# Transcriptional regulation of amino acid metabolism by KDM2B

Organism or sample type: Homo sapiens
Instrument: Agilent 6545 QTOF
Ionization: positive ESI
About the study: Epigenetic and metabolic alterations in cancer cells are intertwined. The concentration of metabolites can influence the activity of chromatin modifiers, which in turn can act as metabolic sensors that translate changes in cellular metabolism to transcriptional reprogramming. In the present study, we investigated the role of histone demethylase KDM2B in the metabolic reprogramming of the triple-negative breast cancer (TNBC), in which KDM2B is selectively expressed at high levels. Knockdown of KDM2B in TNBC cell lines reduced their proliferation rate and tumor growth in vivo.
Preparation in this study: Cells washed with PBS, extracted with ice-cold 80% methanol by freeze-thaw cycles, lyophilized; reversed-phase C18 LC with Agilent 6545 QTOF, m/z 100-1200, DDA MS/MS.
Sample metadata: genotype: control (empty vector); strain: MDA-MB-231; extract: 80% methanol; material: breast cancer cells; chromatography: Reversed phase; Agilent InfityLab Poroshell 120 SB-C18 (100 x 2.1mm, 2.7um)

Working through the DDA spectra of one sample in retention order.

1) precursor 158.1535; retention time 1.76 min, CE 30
very strong (> 50 %): m/z 158.153 [C9H20NO+ (precursor)]
strong (15–50 %): m/z 72.045 [C3H6NO+ (loss of C6H14)], 83.050 [C5H7O+ (loss of C4H13N)], 88.040, 102.092 [C5H12NO+ (loss of C4H8)], 114.055
medium (4–15 %): m/z 71.050 [C4H7O+ (loss of C5H13N)], 79.022, 95.086 [C7H11+ (loss of C2H9NO)], 96.963, 111.969, 113.060, 126.055, 141.055
weak (≤ 4 %): m/z 57.071 [C4H9+], 60.045 [C2H6NO+ (loss of C7H14)], 69.071 [C5H9+ (loss of C4H11NO)], 70.030, 70.943, 81.071 [C6H9+ (loss of C3H11NO)], 84.045, 90.977, 97.065, 99.044, 111.081, 130.050, 139.076, 144.066
ID: Composition C9H20NO+; not identified further. Estimated probability 0.92.
Candidates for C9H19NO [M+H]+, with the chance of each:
- 0.15 N,N-dimethylheptanamide, CCCCCCC(=O)N(C)C
- 0.11 isovaleryl diethylamide, CCN(CC)C(=O)CC(C)C
- 0.74 something else

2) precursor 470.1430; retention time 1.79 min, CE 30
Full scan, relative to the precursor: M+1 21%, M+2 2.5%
very strong (> 50 %): m/z 208.060 [C10H10NO4+], 238.073 [C11H12NO5+]
strong (15–50 %): m/z 97.029 [C5H5O2+], 130.050 [C5H8NO3+], 162.022, 170.027 [C7H8NO2S+], 179.049, 226.070 [C14H12NS+], 243.044 [C9H11N2O4S+], 245.058, 256.081 [C15H14NOS+], 291.063 [C13H11N2O6+], 386.101
medium (4–15 %): m/z 76.023 [C2H6NS+], 81.034 [C5H5O+], 110.060 [C6H8NO+], 142.033 [C6H8NOS+], 164.071 [C9H10NO2+], 186.023 [C7H8NO3S+], 209.063, 214.018 [C8H8NO4S+], 220.061 [C11H10NO4+], 247.075 [C9H15N2O4S+], 269.058, 274.092, 311.070 [C13H15N2O5S+], 416.110, 434.120
ID: Ion C16H28N3O11S+, likely [M+H]+ of C16H27N3O11S; structure open. Class: Carboxylic acids and derivatives. Estimated probability 0.92.
Candidates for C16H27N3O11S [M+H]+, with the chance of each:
- 0.07 O=C(O)CNC(=O)C(CS)NC(=O)CCC(NCC(=O)C(O)C(O)C(O)CO)C(=O)O (in silico)
- 0.06 O=CC(NC(CCC(=O)NC(CS)C(=O)NCC(=O)O)C(=O)O)C(O)C(O)C(O)CO (in silico)
- 0.87 something else

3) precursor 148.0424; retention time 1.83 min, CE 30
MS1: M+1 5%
very strong (> 50 %): m/z 120.011 [C3H6NO2S+ (loss of C2H4)], 148.043 [C5H10NO2S+ (precursor)]
strong (15–50 %): m/z 74.007 [C2H4NS+ (loss of C3H6O2)], 102.002 [C3H4NOS+ (loss of C2H6O)]
weak (≤ 4 %): m/z 68.998, 84.045, 87.008, 111.894, 129.018, 130.051
ID: Composition C5H10NO2S+; not identified further. Estimated probability 0.99.

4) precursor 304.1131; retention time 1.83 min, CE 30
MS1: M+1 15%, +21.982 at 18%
very strong (> 50 %): m/z 84.045 [C4H6NO+], 143.082 [C6H11N2O2+]
strong (15–50 %): m/z 111.118 [C8H15+], 171.077 [C7H11N2O3+]
medium (4–15 %): m/z 60.045 [C2H6NO+], 69.071 [C5H9+], 126.055 [C6H8NO2+], 129.066 [C5H9N2O2+], 134.046 [C4H8NO4+], 245.077
weak (≤ 4 %): m/z 57.071, 71.086, 83.061, 85.048, 130.050, 154.049, 227.066
ID: Ion C11H18N3O7+, likely [M+H]+ of C11H17N3O7; structure open. Estimated probability 0.98.
Candidates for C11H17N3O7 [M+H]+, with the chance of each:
- 0.16 CC(=O)NC(CCC(N)=O)C(=O)NC(CC(=O)O)C(=O)O (in silico)
- 0.05 CC(=O)NC(=O)CCC(N)C(=O)NC(CC(=O)O)C(=O)O (in silico)
- 0.79 something else

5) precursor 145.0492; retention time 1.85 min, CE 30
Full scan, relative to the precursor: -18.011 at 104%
very strong (> 50 %): m/z 72.082, 99.044 [C5H7O2+ (loss of CH2O2)]
strong (15–50 %): m/z 71.050 [C4H7O+ (loss of C2H2O3)], 83.050 [C5H7O+ (loss of CH2O3)], 85.029 [C4H5O2+ (loss of C2H4O2)], 100.112, 100.872, 116.972, 117.959, 118.967, 127.039 [C6H7O3+ (loss of H2O)]
ID: Composition C6H9O4+; not identified further. May be an in-source fragment. Estimated probability 1.00.

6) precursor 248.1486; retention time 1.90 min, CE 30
very strong (> 50 %): m/z 85.029 [C4H5O2+], 201.980, 248.151 [C11H22NO5+ (precursor)]
strong (15–50 %): m/z 155.974, 173.985, 183.968, 189.075, 219.990, 229.975
medium (4–15 %): m/z 58.066 [C3H8N+], 60.081 [C3H10N+], 70.066 [C4H8N+], 70.904, 72.082 [C4H10N+], 84.046 [C4H6NO+], 102.055 [C4H8NO2+], 103.039 [C4H7O3+], 105.055 [C4H9O3+], 145.050 [C6H9O4+], 175.055, 185.984, 203.049, 203.911, 204.140, 210.922, 215.913, 221.058, 233.923
ID: Lipid: CAR 4:0;O (C11H21NO5, [M+H]+).

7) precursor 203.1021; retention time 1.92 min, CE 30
very strong (> 50 %): m/z 74.061 [C3H8NO+], 130.050 [C5H8NO3+ (loss of C3H7NO)]
strong (15–50 %): m/z 84.045 [C4H6NO+], 129.139
medium (4–15 %): m/z 102.092 [C5H12NO+], 112.112 [C7H14N+ (loss of CHNO4)]
weak (≤ 4 %): m/z 85.029, 131.054, 156.983, 161.097
ID: Composition C8H15N2O4+; not identified further. Estimated probability 0.99.

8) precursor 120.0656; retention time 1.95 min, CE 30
very strong (> 50 %): m/z 74.061 [C3H8NO+ (loss of CH2O2)]
strong (15–50 %): m/z 56.050 [C3H6N+ (loss of CH2O2 + H2O)], 91.054, 93.045, 102.055 [C4H8NO2+ (loss of H2O)]
medium (4–15 %): m/z 73.085, 84.045 [C4H6NO+ (loss of 2 H2O)], 84.961, 92.058, 111.023
ID: Ion C4H10NO3+, likely [M+H]+ of C4H9NO3; structure open. Estimated probability 0.98.
Candidates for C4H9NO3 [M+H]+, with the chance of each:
- 0.39 threonine, CC(O)C(N)C(=O)O
- 0.04 Homoserine, NC(CCO)C(=O)O
- 0.57 something else

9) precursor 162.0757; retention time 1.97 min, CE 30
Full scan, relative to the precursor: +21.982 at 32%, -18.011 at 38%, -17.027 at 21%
very strong (> 50 %): m/z 120.066 [C4H10NO3+ (loss of C2H2O)], 130.050 [C5H8NO3+ (loss of CH4O)]
strong (15–50 %): m/z 74.061 [C3H8NO+ (loss of C3H4O3)], 84.045 [C4H6NO+ (loss of C2H6O3)], 102.055 [C4H8NO2+ (loss of C2H4O2)], 144.066 [C6H10NO3+ (loss of H2O)]
medium (4–15 %): m/z 56.050 [C3H6N+], 84.961, 98.061 [C5H8NO+ (loss of CH2O2 + H2O)], 102.969, 114.957, 116.071 [C5H10NO2+ (loss of CH2O2)], 116.972, 117.980, 134.975
weak (≤ 4 %): m/z 69.907, 72.938, 88.953, 90.948, 103.940, 115.964, 118.979, 126.055, 130.963, 132.967
ID: Ion C6H12NO4+, likely [M+H]+ of C6H11NO4; structure open. Class: Carboxylic acids and derivatives. Estimated probability 0.95.
Candidates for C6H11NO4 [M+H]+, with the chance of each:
- 0.34 N-acetyl-threonine, CC(=O)NC(C(=O)O)C(C)O
- 0.66 something else

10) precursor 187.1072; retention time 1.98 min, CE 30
very strong (> 50 %): m/z 70.066 [C4H8N+]
strong (15–50 %): m/z 88.022, 187.108 [C8H15N2O3+ (precursor)]
medium (4–15 %): m/z 83.086 [C6H11+], 109.101, 116.071 [C5H10NO2+ (loss of C3H5NO)], 172.992
weak (≤ 4 %): m/z 71.069, 81.071, 95.086, 98.985, 116.953, 119.975, 144.998, 152.107
ID: Ion C8H15N2O3+, likely [M+H]+ of C8H14N2O3; structure open. Class: Carboxylic acids and derivatives. Estimated probability 0.91.
Candidates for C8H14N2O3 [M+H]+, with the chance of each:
- 0.41 H-pro-ala-oh, CC(NC(=O)C1CCCN1)C(=O)O
- 0.59 something else

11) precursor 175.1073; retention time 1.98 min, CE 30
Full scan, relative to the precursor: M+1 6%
very strong (> 50 %): m/z 129.102 [C6H13N2O+ (loss of CH2O2)]
strong (15–50 %): m/z 88.022, 130.033
medium (4–15 %): m/z 103.124 [C5H15N2+ (loss of C2O3)]
weak (≤ 4 %): m/z 86.097
ID: Composition C7H15N2O3+; not identified further. Estimated probability 0.99.
Candidates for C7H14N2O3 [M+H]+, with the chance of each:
- 0.07 Gly-Val, CC(C)C(NC(=O)CN)C(=O)O
- 0.04 2-[(4-amino-4-oxobutan-2-yl)amino]propanoic acid, CC(CC(N)=O)NC(C)C(=O)O
- 0.89 something else

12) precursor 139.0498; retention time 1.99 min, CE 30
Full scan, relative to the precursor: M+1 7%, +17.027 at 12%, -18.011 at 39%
very strong (> 50 %): m/z 121.040 [C6H5N2O+ (loss of H2O)]
medium (4–15 %): m/z 69.928, 122.043, 139.050 [C6H7N2O2+ (precursor)]
weak (≤ 4 %): m/z 111.968
ID: Ion C6H7N2O2+, likely [M+H]+ of C6H6N2O2; structure open. Estimated probability 0.97.
Candidates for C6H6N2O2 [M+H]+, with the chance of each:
- 0.48 Urocanic acid, O=C(O)C=Cc1cnc[nH]1
- 0.05 2-aminonicotinic acid, Nc1ncccc1C(=O)O
- 0.03 4-aminonicotinic acid, Nc1ccncc1C(=O)O
- 0.44 something else

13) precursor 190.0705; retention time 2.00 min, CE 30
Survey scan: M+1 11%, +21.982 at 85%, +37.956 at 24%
very strong (> 50 %): m/z 130.051 [C5H8NO3+ (loss of C2H4O2)]
strong (15–50 %): m/z 148.060
medium (4–15 %): m/z 84.045 [C4H6NO+], 102.055 [C4H8NO2+ (loss of C3H4O3)], 144.066 [C6H10NO3+ (loss of CH2O2)]
weak (≤ 4 %): m/z 131.054, 172.060
ID: Composition C7H12NO5+; not identified further. May be an in-source fragment. Estimated probability 1.00.

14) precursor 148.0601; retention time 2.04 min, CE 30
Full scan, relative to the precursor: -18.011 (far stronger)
very strong (> 50 %): m/z 84.045 [C4H6NO+ (loss of CH2O2 + H2O)], 102.055 [C4H8NO2+ (loss of CH2O2)]
strong (15–50 %): m/z 130.049 [C5H8NO3+ (loss of H2O)]
medium (4–15 %): m/z 56.051 [C3H6N+ (loss of C2H4O4)], 70.923, 74.006, 84.961, 111.023, 120.011
weak (≤ 4 %): m/z 58.066, 89.964, 91.055, 119.085, 125.003
ID: Composition C5H10NO4+; not identified further. May be an in-source fragment. Estimated probability 0.98.

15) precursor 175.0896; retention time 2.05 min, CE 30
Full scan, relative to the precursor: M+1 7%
very strong (> 50 %): m/z 88.022 [C3H6NS+ (loss of C4H9NO)], 129.102 [C6H13N2O+ (loss of CH2S)], 130.033 [C5H8NOS+ (loss of C2H7N)]
medium (4–15 %): m/z 103.124 [C5H15N2+ (loss of C2OS)], 114.957, 175.089 [C7H15N2OS+ (precursor)]
weak (≤ 4 %): m/z 72.938, 86.097, 102.055, 113.964, 115.964, 116.972, 117.980, 131.036, 132.054
ID: Composition C7H15N2OS+; not identified further. Estimated probability 0.92.
Candidates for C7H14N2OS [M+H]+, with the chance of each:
- 0.06 N,N-dimethylmorpholine-4-carbothioamide, CN(C)C(=S)N1CCOCC1
- 0.04 S-(2-aminoethyl) pyrrolidine-2-carbothioate, NCCSC(=O)C1CCCN1
- 0.90 something else

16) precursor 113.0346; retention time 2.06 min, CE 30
very strong (> 50 %): m/z 113.035 [C4H5N2O2+ (precursor)]
strong (15–50 %): m/z 70.030 [C3H4NO+ (loss of HNCO)]
medium (4–15 %): m/z 96.009 [C4H2NO2+ (loss of NH3)]
weak (≤ 4 %): m/z 55.075, 60.045, 67.055, 68.050, 71.050, 72.938, 83.086, 84.081, 85.065, 90.948, 95.025 [C4H3N2O+ (loss of H2O)]
ID: Level 2: Uracil | C4H4N2O2 | [M+H]+ | O=c1cc[nH]c(=O)[nH]1

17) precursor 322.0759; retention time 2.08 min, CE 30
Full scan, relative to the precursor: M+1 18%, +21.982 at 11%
very strong (> 50 %): m/z 84.045 [C4H6NO+], 212.056 [C9H10NO5+], 240.050
strong (15–50 %): m/z 102.055 [C4H8NO2+], 130.049 [C5H8NO3+], 174.040 [C6H8NO5+], 194.046 [C9H8NO4+], 222.040 [C10H8NO5+], 258.059
medium (4–15 %): m/z 76.022, 85.029 [C4H5O2+], 90.055 [C3H8NO2+], 156.030 [C6H6NO4+], 158.027, 176.038, 193.065, 213.058, 276.074
weak (≤ 4 %): m/z 166.051, 175.055, 192.052, 195.050, 198.039, 226.035, 231.990, 233.060, 250.034, 286.056
ID: Ion C11H16NO10+, likely [M+H]+ of C11H15NO10; structure open. Estimated probability 0.98.
Candidates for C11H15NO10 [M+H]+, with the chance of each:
- 0.30 O=C(O)CCC(NC(=O)CC(O)(CC(=O)O)C(=O)O)C(=O)O
- 0.23 O=C(O)CCC(NC(=O)C(O)(CC(=O)O)CC(=O)O)C(=O)O
- 0.05 NC(CCC(=O)O)C(=O)OC(CC(=O)O)(CC(=O)O)C(=O)O
- 0.42 something else

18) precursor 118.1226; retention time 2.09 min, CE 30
very strong (> 50 %): m/z 86.097 [C5H12N+ (loss of CH4O)], 118.123 [C6H16NO+ (precursor)]
strong (15–50 %): m/z 72.082 [C4H10N+ (loss of C2H6O)], 101.120
medium (4–15 %): m/z 56.943, 72.938, 74.954, 87.101, 90.948, 91.054, 100.112 [C6H14N+ (loss of H2O)]
weak (≤ 4 %): m/z 58.066
ID: Composition C6H16NO+; not identified further. Estimated probability 0.94.
Candidates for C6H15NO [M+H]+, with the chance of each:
- 0.34 N,N-diethylethanamine oxide, CC[N+]([O-])(CC)CC
- 0.66 something else

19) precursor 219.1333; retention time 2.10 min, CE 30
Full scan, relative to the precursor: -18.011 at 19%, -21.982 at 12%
very strong (> 50 %): m/z 86.097 [C5H12N+]
weak (≤ 4 %): m/z 69.071, 87.100
ID: Ion C9H19N2O4+, likely [M+H]+ of C9H18N2O4; structure open. Estimated probability 1.00.
Candidates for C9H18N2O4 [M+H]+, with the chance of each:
- 0.17 isoleucylserine, CCC(C)C(N)C(=O)NC(CO)C(=O)O
- 0.83 something else

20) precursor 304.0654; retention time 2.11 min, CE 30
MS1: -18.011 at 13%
very strong (> 50 %): m/z 194.046 [C9H8NO4+], 212.056 [C9H10NO5+ (loss of C2H4O4)]
strong (15–50 %): m/z 84.045 [C4H6NO+], 102.055 [C4H8NO2+], 174.039 [C6H8NO5+], 222.040 [C10H8NO5+ (loss of CH6O4)], 240.049
medium (4–15 %): m/z 85.029 [C4H5O2+], 111.118, 130.050 [C5H8NO3+], 138.019 [C6H4NO3+], 156.030 [C6H6NO4+], 166.050 [C8H8NO3+], 184.060, 213.058, 258.059
weak (≤ 4 %): m/z 56.050, 69.071, 116.071, 128.035, 129.018, 176.034, 180.031, 195.047, 226.035
ID: Composition C11H14NO9+; not identified further. Estimated probability 1.00.

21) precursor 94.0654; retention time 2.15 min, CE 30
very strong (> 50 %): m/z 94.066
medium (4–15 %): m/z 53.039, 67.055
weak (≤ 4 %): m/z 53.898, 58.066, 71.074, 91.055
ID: No annotation.

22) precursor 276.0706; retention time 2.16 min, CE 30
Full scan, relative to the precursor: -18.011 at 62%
very strong (> 50 %): m/z 84.045 [C4H6NO+]
strong (15–50 %): m/z 85.029 [C4H5O2+], 102.055 [C4H8NO2+], 156.030 [C6H6NO4+], 174.039 [C6H8NO5+], 212.056 [C9H10NO5+ (loss of CH2O2 + H2O)]
medium (4–15 %): m/z 128.034, 129.019 [C5H5O4+], 138.019 [C6H4NO3+], 166.051 [C8H8NO3+], 194.046 [C9H8NO4+ (loss of CH6O4)]
weak (≤ 4 %): m/z 56.050, 88.076, 130.050, 147.077, 152.034, 180.031, 184.061, 222.040, 240.050, 258.059
ID: Composition C10H14NO8+; not identified further. Estimated probability 1.00.
